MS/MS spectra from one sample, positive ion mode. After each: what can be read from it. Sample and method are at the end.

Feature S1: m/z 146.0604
81.0337 [7%](C5H5O+ (loss of C4H3N)) 84.0446 [7%] 84.0809 [6%] 99.0441 [16%] 100.1122 [26%] 118.0653 [100%](C8H8N+ (loss of CO)) 119.0688 [8%] 128.0710 [6%]
130.0502 [5%] 146.0604 [40%](C9H8NO+ precursor)
Annotation: Composition C9H8NO+; not identified further. It comes off at 2.9 min.

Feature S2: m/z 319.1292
184.8894 [18%] 226.0742 [23%](C13H10N2O2+•) 229.0973 [22%](C13H13N2O2+ (loss of C3H6O3)) 241.0972 [100%](C14H13N2O2+ (loss of C2H6O3)) 255.1131 [14%](C15H15N2O2+ (loss of CH2O2 + H2O)) 256.0973 [76%](C15H14NO3+ (loss of CH5NO2)) 283.1079 [92%](C16H15N2O3+ (loss of 2 H2O)) 284.1114 [28%]
301.1181 [27%](C16H17N2O4+ (loss of H2O)) 302.1028 [22%](C16H16NO5+ (loss of NH3))
Annotation: Likely formula C16H18N2O5 ([M+H]+, ion C16H19N2O5+). It comes off at 2.9 min.
Structure candidates for C16H18N2O5 [M+H]+, most likely first: C=CC1=C(C)C(=O)NC1(O)C=C1NC(=O)C(CCC(=O)O)=C1C: 0.19; C=CC1=C(C)C(=O)NC1=CC1(O)NC(=O)C(CCC(=O)O)=C1C: 0.08; C=CC1=C(C)C(O)(C=C2NC(=O)C(CCC(=O)O)=C2C)NC1=O: 0.06; not listed: 0.67

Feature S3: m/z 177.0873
55.9349 [5%] 56.0500 [24%](C3H6N+) 102.0551 [100%](C4H8NO2+ (loss of C2H5NO2)) 103.0391 [19%](C4H7O3+ (loss of C2H6N2O)) 103.0584 [5%] 128.9510 [18%] 131.0818 [7%](C5H11N2O2+ (loss of CH2O2)) 135.9458 [7%]
146.9616 [6%] 177.0872 [8%](C6H13N2O4+ precursor)
Annotation: Likely formula C6H12N2O4 ([M+H]+, ion C6H13N2O4+). It comes off at 3.0 min.
Structure candidates for C6H12N2O4 [M+H]+, most likely first: Ethylenediaminediacetic acid, O=C(O)CNCCNCC(=O)O: 0.51; 2-amino-4-(2-aminoacetyl)oxybutanoic acid, NCC(=O)OCCC(N)C(=O)O: 0.06; not listed: 0.43

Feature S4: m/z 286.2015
60.0812 [10%](C3H10N+) 85.0285 [100%](C4H5O2+) 86.0318 [4%] 97.1013 [5%](C7H13+) 227.1279 [11%](C12H19O4+ (loss of C3H9N)) 286.2014 [36%](C15H28NO4+ precursor)
Annotation: Composition C15H28NO4+; not identified further. It comes off at 3.1 min.

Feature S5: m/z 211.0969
95.0493 [3%] 105.0337 [56%](C7H5O+) 106.0371 [4%] 107.0856 [4%] 149.0600 [100%](C9H9O2+ (loss of C2H6O2)) 150.0632 [10%]
Annotation: Likely formula C11H14O4 ([M+H]+, ion C11H15O4+). It comes off at 3.1 min.
Structure candidates for C11H14O4 [M+H]+, most likely first: 2-(2-Hydroxyethoxy)ethyl benzoate, O=C(OCCOCCO)c1ccccc1: 0.60; not listed: 0.40

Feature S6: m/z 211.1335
88.0758 [14%] 95.0493 [26%](C6H7O+) 105.0337 [55%](C7H5O+) 105.0702 [10%](C8H9+) 107.0857 [22%](C8H11+) 109.1014 [9%](C8H13+) 135.1171 [10%](C10H15+ (loss of C2H4O3)) 149.0599 [100%](C9H9O2+ (loss of C3H10O))
150.0632 [11%] 151.1120 [13%](C10H15O+ (loss of C2H4O2))
Annotation: Likely formula C12H18O3 ([M+H]+, ion C12H19O3+). It comes off at 3.2 min.

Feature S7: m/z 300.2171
60.0813 [13%](C3H10N+) 69.0702 [11%](C5H9+) 85.0285 [100%](C4H5O2+) 86.0319 [5%] 97.0648 [3%] 111.1169 [10%](C8H15+) 112.0997 [5%] 139.1121 [16%](C9H15O+)
241.1436 [18%](C13H21O4+ (loss of C3H9N)) 300.2170 [45%](C16H30NO4+ precursor)
Annotation: acylcarnitine; CAR 9:1; C16H29NO4; [M+H]+. It comes off at 3.3 min.

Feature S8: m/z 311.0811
92.0495 [29%](C6H6N+) 108.0445 [46%](C6H6NO+) 155.0691 [6%] 156.0115 [76%](C6H6NO2S+) 156.0768 [96%](C6H10N3O2+) 157.0150 [5%] 157.0800 [7%] 218.0231 [13%](C6H8N3O4S+ (loss of C6H7N))
245.1034 [19%](C12H13N4O2+ (loss of H2O2S)) 311.0809 [100%](C12H15N4O4S+ precursor)
Annotation: C12H14N4O4S, seen as [M+H]+. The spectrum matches Sulfadimethoxine, COc1cc(NS(=O)(=O)c2ccc(N)cc2)nc(OC)n1 (MSI level 2). Could also be Sulfadoxine (COc1ncnc(NS(=O)(=O)c2ccc(N)cc2)c1OC). It comes off at 3.3 min.

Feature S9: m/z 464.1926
84.0809 [4%] 86.0965 [3%] 112.0759 [5%](C6H10NO+) 137.0601 [14%](C8H9O2+) 203.0708 [81%](C12H11O3+) 204.0740 [10%] 288.1595 [100%](C17H22NO3+) 289.1629 [20%]
464.1917 [7%](C23H30NO9+ precursor)
Annotation: Likely formula C23H29NO9 ([M+H]+, ion C23H30NO9+). It comes off at 3.4 min.
Structure candidates for C23H29NO9 [M+H]+, most likely first: COc1cc(C=CC=CC(=O)N2CCCCC2)ccc1OC1OC(C(=O)O)C(O)C(O)C1O (in silico): 0.21; COc1ccc(C=CC=CC(=O)N2CCCCC2)cc1OC1OC(C(=O)O)C(O)C(O)C1O (in silico): 0.03; not listed: 0.76

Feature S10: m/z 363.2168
90.9767 [14%] 97.0649 [30%](C6H9O+) 109.0650 [15%](C7H9O+) 121.0651 [100%](C8H9O+) 123.0807 [17%](C8H11O+) 267.1744 [23%](C19H23O+ (loss of C2H8O4)) 309.1851 [22%](C21H25O2+ (loss of 3 H2O)) 327.1959 [32%](C21H27O3+ (loss of 2 H2O))
345.2064 [14%](C21H29O4+ (loss of H2O)) 363.2169 [95%](C21H31O5+ precursor)
Annotation: C21H30O5, seen as [M+H]+. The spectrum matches Hydrocortisone, CC12CCC(=O)C=C1CCC1C2C(O)CC2(C)C1CCC2(O)C(=O)CO (MSI level 2). It comes off at 3.4 min.

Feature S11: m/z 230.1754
109.1013 [17%](C8H13+) 121.1016 [23%](C9H13+) 137.0966 [29%](C9H13O+ (loss of C3H11NO2)) 149.1327 [41%](C11H17+ (loss of CH7NO3)) 166.1592 [25%](C11H20N+ (loss of CH2O2 + H2O)) 177.1277 [34%](C12H17O+ (loss of 2 H2O + NH3)) 194.1548 [18%](C12H20NO+ (loss of 2 H2O)) 195.1385 [78%](C12H19O2+ (loss of H2O + NH3))
212.1649 [100%](C12H22NO2+ (loss of H2O)) 213.1683 [16%]
Annotation: Composition C12H24NO3+; not identified further. It comes off at 3.5 min.

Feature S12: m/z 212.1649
83.0857 [27%](C6H11+) 88.0758 [32%] 109.1013 [47%](C8H13+) 111.0807 [30%](C7H11O+) 121.1014 [76%](C9H13+ (loss of C3H9NO2)) 137.0966 [100%](C9H13O+ (loss of C3H9NO)) 141.1390 [26%] 149.1326 [55%](C11H17+ (loss of CH5NO2))
177.1277 [59%](C12H17O+ (loss of H2O + NH3)) 195.1386 [61%](C12H19O2+ (loss of NH3))
Annotation: Composition C12H22NO2+; not identified further. It comes off at 3.5 min.

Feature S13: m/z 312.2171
60.0812 [11%](C3H10N+) 67.0546 [4%] 85.0285 [100%](C4H5O2+) 86.0319 [4%] 109.1013 [7%](C8H13+) 133.1015 [8%](C10H13+) 151.1121 [5%](C10H15O+) 253.1439 [6%](C14H21O4+ (loss of C3H9N))
312.2170 [44%](C17H30NO4+ precursor)
Annotation: Fragments are those of a acylcarnitine. Mass fits CAR 10:2, C17H29NO4, as [M+H]+. It comes off at 3.5 min.

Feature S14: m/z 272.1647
88.0758 [17%](C4H10NO+ from *CC[N+](C)(C)[O-]) 167.0858 [100%](C13H11+ from *C(c1ccccc1)c1ccccc1) 168.0891 [16%] 183.0809 [3%] 272.1644 [3%](C17H22NO2+ precursor)
Annotation: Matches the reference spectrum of Diphenhydramine-N-oxide. Formula C17H21NO2, ion [M+H]+, structure C[N+](C)([O-])CCOC(c1ccccc1)c1ccccc1. It comes off at 3.6 min.

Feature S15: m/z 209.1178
59.0496 [21%](C3H7O+) 84.9599 [17%] 95.0492 [22%](C6H7O+) 109.0651 [19%](C7H9O+) 145.1018 [15%](C11H13+ (loss of CH2O2 + H2O)) 146.0302 [16%] 147.1172 [17%](C11H15+ (loss of CH2O3)) 149.0600 [100%](C9H9O2+ (loss of C3H8O))
151.1119 [40%](C10H15O+ (loss of C2H2O2)) 163.1120 [27%](C11H15O+ (loss of CH2O2))
Annotation: Likely formula C12H16O3 ([M+H]+, ion C12H17O3+). It comes off at 3.6 min.
Structure candidates for C12H16O3 [M+H]+, most likely first: Acremine N, Cc1cc2c(cc1O)CC(C(C)(C)O)O2: 0.06; nocapyrone G, CCc1ccc(C(C)=CC(C)O)oc1=O: 0.05; not listed: 0.89

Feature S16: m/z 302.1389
85.0285 [32%](C4H5O2+) 112.0996 [4%] 135.0443 [6%](C8H7O2+) 194.9409 [7%] 201.0552 [100%](C12H9O3+) 202.0587 [12%] 208.8834 [6%] 226.8938 [5%]
243.1592 [4%] 302.1386 [43%](C17H20NO4+ precursor)
Annotation: Composition C17H20NO4+; not identified further. Likely class: Benzodioxoles. It comes off at 3.6 min.

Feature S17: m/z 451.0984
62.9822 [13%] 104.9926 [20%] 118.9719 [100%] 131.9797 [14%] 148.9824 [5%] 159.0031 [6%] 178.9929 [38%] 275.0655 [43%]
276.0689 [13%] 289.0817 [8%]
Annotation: No annotation. It comes off at 3.7 min.

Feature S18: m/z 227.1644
57.0704 [5%](C4H9+) 90.9767 [22%] 123.0807 [6%](C8H11O+) 128.9511 [6%] 153.0913 [6%](C9H13O2+ (loss of C4H10O)) 163.9404 [16%] 163.9651 [6%] 181.9513 [4%]
209.1541 [100%](C13H21O2+ (loss of H2O)) 210.1574 [15%]
Annotation: Likely formula C13H22O3 ([M+H]+, ion C13H23O3+). It comes off at 3.7 min.

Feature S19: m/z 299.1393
211.1232 [4%](C14H15N2+ (loss of C3H4O3)) 212.1312 [4%](C14H16N2+•) 225.1023 [3%](C14H13N2O+ (loss of C3H6O2)) 239.1179 [4%](C15H15N2O+ (loss of C2H4O2)) 254.1174 [5%](C16H16NO2+ (loss of CH3NO)) 257.1284 [4%](C15H17N2O2+ (loss of C2H2O)) 271.1441 [21%](C16H19N2O2+ (loss of CO)) 272.1480 [6%]
284.1156 [5%](C16H16N2O3+•) 299.1392 [100%](C17H19N2O3+ precursor)
Annotation: Likely formula C17H18N2O3 ([M+H]+, ion C17H19N2O3+). It comes off at 3.8 min.

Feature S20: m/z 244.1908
69.0702 [15%](C5H9+) 81.0701 [29%](C6H9+) 83.0857 [17%](C6H11+) 142.1593 [38%](C9H20N+) 180.1750 [30%](C12H22N+ (loss of CH2O2 + H2O)) 200.1474 [16%] 208.1700 [14%](C13H22NO+ (loss of 2 H2O)) 226.1803 [100%](C13H24NO2+ (loss of H2O))
227.1836 [15%] 229.1258 [47%]
Annotation: Likely formula C13H25NO3 ([M+H]+, ion C13H26NO3+). It comes off at 3.8 min.
Structure candidates for C13H25NO3 [M+H]+, most likely first: 13-amino-13-oxotridecanoic acid, NC(=O)CCCCCCCCCCCC(=O)O (in silico): 0.21; not listed: 0.79

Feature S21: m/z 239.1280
59.0496 [83%](C3H7O+) 90.9767 [19%] 105.0337 [100%](C7H5O+) 106.0369 [9%] 117.0912 [6%](C6H13O2+) 123.0808 [9%](C8H11O+) 158.1540 [8%] 163.0755 [84%](C10H11O2+ (loss of C3H8O2))
163.1116 [8%](C11H15O+ (loss of C2H4O3)) 164.0789 [10%]
Annotation: Likely formula C13H18O4 ([M+H]+, ion C13H19O4+). It comes off at 3.9 min.
Structure candidates for C13H18O4 [M+H]+, most likely first: 1-(2-hydroxypropoxy)propan-2-yl benzoate, CC(O)COCC(C)OC(=O)c1ccccc1: 0.10; not listed: 0.90

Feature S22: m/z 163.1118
107.0493 [100%](C7H7O+ (loss of C4H8)) 108.0526 [8%] 135.0807 [52%](C9H11O+ (loss of C2H4)) 136.0842 [6%] 163.1118 [31%](C11H15O+ precursor)
Annotation: Composition C11H15O+; not identified further. It comes off at 3.9 min.
Structure candidates for C11H16O2 [M+H-H2O]+, most likely first: 1-(4-ethoxyphenyl)propan-1-ol, CCOc1ccc(C(O)CC)cc1: 0.18; not listed: 0.82

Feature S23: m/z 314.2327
60.0812 [12%](C3H10N+) 85.0285 [100%](C4H5O2+) 86.0319 [4%] 255.1592 [8%](C14H23O4+ (loss of C3H9N)) 314.2327 [43%](C17H32NO4+ precursor)
Annotation: Level 3: CAR 10:1 | C17H31NO4 | [M+H]+. It comes off at 3.9 min.

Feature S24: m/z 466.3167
76.0396 [45%](C2H6NO2+) 158.0815 [28%](C7H12NO3+) 209.1329 [34%](C16H17+) 213.1641 [18%](C16H21+) 227.1432 [27%](C16H19O+) 319.2429 [49%](C24H31+) 337.2526 [78%](C24H33O+) 338.2564 [19%]
412.2848 [100%](C26H38NO3+ (loss of 3 H2O)) 413.2873 [36%]
Annotation: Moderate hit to glycocholic acid, CC(CCC(=O)NCC(=O)O)C1CCC2C3C(O)CC4CC(O)CCC4(C)C3CC(O)C12C; C26H43NO6 as [M+H]+. The formula is firmer than the structure. It comes off at 3.9 min.

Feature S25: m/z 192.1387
100.0758 [6%](C5H10NO+ (loss of C7H8)) 119.0494 [100%](C8H7O+ (loss of C4H11N)) 120.0528 [9%] 128.0195 [7%] 192.1387 [81%](C12H18NO+ precursor)
Annotation: Composition C12H18NO+; not identified further. It comes off at 4.0 min.

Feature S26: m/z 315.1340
60.0812 [12%](C3H10N+) 85.0285 [100%](C4H5O2+) 155.1434 [3%] 201.0551 [22%](C12H9O3+) 257.1749 [6%] 315.1341 [10%](C17H19N2O4+ precursor)
Annotation: Composition C17H19N2O4+; not identified further. It comes off at 4.0 min.

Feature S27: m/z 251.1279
69.0338 [6%](C4H5O+) 121.0286 [11%](C7H5O2+) 149.0599 [100%](C9H9O2+) 150.0632 [10%] 191.1069 [5%](C12H15O2+ (loss of C2H4O2)) 205.1227 [89%](C13H17O2+ (loss of CH2O2)) 206.1260 [14%] 209.1174 [4%](C12H17O3+ (loss of C2H2O))
233.1173 [83%](C14H17O3+ (loss of H2O)) 234.1207 [13%]
Annotation: Composition C14H19O4+; not identified further. It comes off at 4.0 min.

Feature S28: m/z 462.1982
209.1175 [100%](C12H17O3+) 210.1209 [15%] 251.1278 [77%](C14H19O4+) 252.1313 [16%] 269.1384 [11%](C14H21O5+)
Annotation: Likely formula C20H28O11 ([M+NH4]+, ion C20H32NO11+). It comes off at 4.0 min.

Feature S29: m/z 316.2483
60.0812 [12%](C3H10N+) 85.0285 [100%](C4H5O2+) 86.0319 [4%] 155.1432 [4%](C10H19O+) 257.1747 [9%](C14H25O4+ (loss of C3H9N)) 316.2483 [43%](C17H34NO4+ precursor)
Annotation: [M+H]+ of CAR 10:0, C17H33NO4; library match, given at the level the spectrum supports. Branching and the place of the chain on the backbone are not determined. It comes off at 4.1 min.

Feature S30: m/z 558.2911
149.0963 [10%](C10H13O+) 165.0912 [100%](C10H13O2+) 177.1277 [14%](C12H17O+) 203.1073 [49%](C13H15O2+) 205.1227 [15%](C13H17O2+) 311.2010 [17%] 329.2113 [52%](C21H29O3+) 330.2152 [12%]
347.2220 [98%](C21H31O4+) 348.2249 [23%]
Annotation: Likely formula C27H40O11 ([M+NH4]+, ion C27H44NO11+). It comes off at 4.1 min.

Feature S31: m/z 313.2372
69.0702 [22%](C5H9+) 81.0700 [29%](C6H9+) 85.1013 [100%](C6H13+) 95.0855 [33%](C7H11+) 113.0962 [90%](C7H13O+) 121.1015 [21%](C9H13+) 165.1273 [21%](C11H17O+) 167.1069 [22%](C10H15O2+)
277.2169 [35%](C18H29O2+ (loss of 2 H2O)) 295.2272 [64%](C18H31O3+ (loss of H2O))
Annotation: Composition C18H33O4+; not identified further. It comes off at 4.1 min.
Structure candidates for C18H32O4 [M+H]+, most likely first: 10,12-dioxooctadecanoic acid, CCCCCCC(=O)CC(=O)CCCCCCCCC(=O)O: 0.13; not listed: 0.87

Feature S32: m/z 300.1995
74.0966 [17%](C4H12N+) 79.0544 [26%](C6H7+) 81.0700 [36%](C6H9+) 93.0699 [51%](C7H9+) 95.0856 [25%](C7H11+) 107.0856 [33%](C8H11+) 121.1014 [39%](C9H13+) 135.0808 [18%](C9H11O+)
163.1481 [100%](C12H19+) 283.1727 [45%](C16H27O2S+ (loss of NH3))
Annotation: Composition C16H30NO2S+; not identified further. It comes off at 4.2 min.

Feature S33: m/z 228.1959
67.0546 [31%](C5H7+) 69.0702 [23%](C5H9+) 81.0700 [40%](C6H9+) 83.0857 [40%](C6H11+) 95.0856 [100%](C7H11+) 97.1012 [34%](C7H13+) 109.1014 [68%](C8H13+) 133.1015 [23%](C10H13+ (loss of C3H13NO2))
175.1484 [69%](C13H19+ (loss of 2 H2O + NH3)) 193.1592 [30%](C13H21O+ (loss of H2O + NH3))
Annotation: Composition C13H26NO2+; not identified further. It comes off at 4.2 min.

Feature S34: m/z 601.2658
243.1129 [5%](C14H15N2O2+) 271.1441 [4%] 285.1235 [15%](C16H17N2O3+) 299.1391 [100%](C17H19N2O3+) 300.1428 [19%] 303.1339 [12%](C16H19N2O4+) 304.1375 [3%]
Annotation: Composition C33H37N4O7+; not identified further. Likely class: Tetrapyrroles and derivatives. It comes off at 4.2 min.

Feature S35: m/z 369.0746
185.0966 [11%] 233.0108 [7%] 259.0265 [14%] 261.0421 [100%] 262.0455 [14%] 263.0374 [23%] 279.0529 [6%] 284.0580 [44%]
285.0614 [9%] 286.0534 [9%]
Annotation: No annotation. It comes off at 4.2 min.

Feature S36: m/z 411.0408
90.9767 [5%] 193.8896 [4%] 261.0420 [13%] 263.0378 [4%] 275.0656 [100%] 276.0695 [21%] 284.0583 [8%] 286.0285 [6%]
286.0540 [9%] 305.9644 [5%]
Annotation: Not annotated. It comes off at 4.3 min.

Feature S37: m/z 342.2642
60.0812 [11%](C3H10N+) 81.0701 [4%] 85.0285 [100%](C4H5O2+) 112.0996 [5%] 144.1022 [4%](C7H14NO2+) 163.1484 [4%](C12H19+) 275.0656 [30%] 276.0689 [4%]
283.1908 [10%](C16H27O4+ (loss of C3H9N)) 342.2641 [49%](C19H36NO4+ precursor)
Annotation: Lipid: CAR 12:1 (C19H35NO4, [M+H]+). It comes off at 4.3 min.

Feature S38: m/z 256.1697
163.1483 [4%](C12H19+ (loss of C5H3NO)) 167.0857 [100%](C13H11+ (loss of C4H11NO)) 168.0891 [15%] 180.1750 [6%] 223.1692 [4%] 226.1802 [18%] 241.1802 [3%]
Annotation: Composition C17H22NO+; not identified further. Likely class: Benzene and substituted derivatives. It comes off at 4.4 min.

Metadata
Organism or sample type: Homo sapiens
Mass spectrometer: Q Exactive
Study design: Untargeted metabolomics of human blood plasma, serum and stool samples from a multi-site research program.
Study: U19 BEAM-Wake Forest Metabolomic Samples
Tags: Serum, Plasma, Fecal
Repository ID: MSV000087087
